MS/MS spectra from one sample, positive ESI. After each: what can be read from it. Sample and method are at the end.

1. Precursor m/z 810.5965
111.115 2
146.980 8
164.990 3
165.010 2
184.071 100
184.115 3
185.074 3
337.270 6 C21H37O3+
338.269 3
364.294 4
603.532 4
625.510 8 C34H74O7P+
626.509 4
627.537 3
748.500 2
749.496 7
750.499 3
751.511 3
791.582 2
807.580 2
808.572 11
810.590 14 precursor
Call: Ion formula C46H85NO8P+; adduct and structure open. Retention 711 s.

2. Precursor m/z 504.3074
81.068 3
93.070 10 C7H9+
95.084 7 C7H11+
104.105 5
105.069 4 C8H9+
107.083 11
109.099 9
119.089 6
121.102 4
124.994 3
133.100 5 C10H13+
145.098 3
147.114 3
149.127 3
163.154 6
177.164 3
184.073 3
187.146 8 C14H19+
219.173 3
332.299 4
363.288 100 C23H39O3+
364.289 19
Call: Fragments are those of a lysophosphatidylethanolamine. Mass fits LPE 20:3, C25H46NO7P, as [M+H]+. Retention 400 s.

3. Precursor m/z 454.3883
83.089 9
84.081 10 C5H10N+
85.028 39 C4H5O2+
95.082 5
109.100 14 C8H13+
121.101 6 C9H13+
139.110 5 C9H15O+
144.103 15
167.061 5
174.198 4
181.063 5
191.178 4 C14H23+
219.217 4
269.168 4
276.278 5
283.189 6 C16H27O4+
293.288 7
311.202 4
323.142 5
395.312 7 C24H43O4+
396.317 4
454.387 100 precursor
Call: Ion formula C27H52NO4+; adduct and structure open. Retention 512 s.

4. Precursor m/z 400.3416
78.998 3
85.027 100 C4H5O2+
85.102 2
86.028 6
87.035 4
95.085 3
109.105 6
129.078 3
133.062 3
138.099 2
144.101 26 C7H14NO2+
145.104 5
145.121 3
156.099 3
215.208 3
239.235 4
240.243 4
275.256 5 C16H35O3+
321.207 2
341.271 12
342.276 4
400.341 40 precursor
Call: Ion formula C23H46NO4+; adduct and structure open. Retention 452 s.

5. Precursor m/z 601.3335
98.981 2
155.010 14 C3H8O5P+
173.019 4
261.035 5 C6H14O9P+
267.262 3
341.303 100 C21H41O3+
342.309 15
343.309 2
Call: Lipid LPI 18:0 (C27H53O12P, [M+H]+); chains and positions are not fixed. Retention 429 s.

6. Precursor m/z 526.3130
86.096 8 C5H12N+
98.981 5
104.106 14 C5H14NO+
106.050 4
125.001 5
155.008 9
173.023 9
184.073 70
185.071 6
186.015 3
265.254 3
267.261 4
310.305 3
340.295 3
341.303 100 C21H41O3+
342.306 19
343.312 6
353.307 3
354.297 20 C21H40NO3+
355.301 4
421.271 3
524.368 9
Call: Lipid LPS 18:0 (C24H48NO9P, [M+H]+); chains and positions are not fixed. Retention 450 s.

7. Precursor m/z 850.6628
86.095 5 C5H12N+
146.983 4
184.074 100
185.070 12
186.076 4
324.136 3
355.066 4
361.272 3
371.250 3
373.085 3
669.480 3
780.544 5
781.556 4
782.551 3
782.646 4
783.645 5
787.558 3
788.557 5
789.561 7
789.602 4
846.647 4
848.652 14
Call: Lipid PC O-42:5 (C50H92NO7P, [M+H]+); chains and positions are not fixed. Retention 682 s.

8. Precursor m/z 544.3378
86.096 3
104.105 17 C5H14NO+
124.999 5 C2H6O4P+
146.979 4
184.072 100
185.073 2
337.277 4
360.255 2
483.246 23
484.254 9
544.345 10
Call: Lipid LPC 20:4 (C28H50NO7P, [M+H]+); chains and positions are not fixed. Retention 392 s.

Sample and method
Species: Homo sapiens
MS platform: maXis
Study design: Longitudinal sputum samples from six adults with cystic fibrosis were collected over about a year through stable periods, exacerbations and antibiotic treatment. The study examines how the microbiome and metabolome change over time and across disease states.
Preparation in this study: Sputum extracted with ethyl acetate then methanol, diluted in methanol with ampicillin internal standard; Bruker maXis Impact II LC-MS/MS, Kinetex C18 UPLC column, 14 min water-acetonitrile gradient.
Material: sputum
Extract: ethyl acetate and methanol
Clinical group: cystic fibrosis
Method: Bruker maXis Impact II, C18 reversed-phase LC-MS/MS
Study: Longitudinal CF Sputum Samples
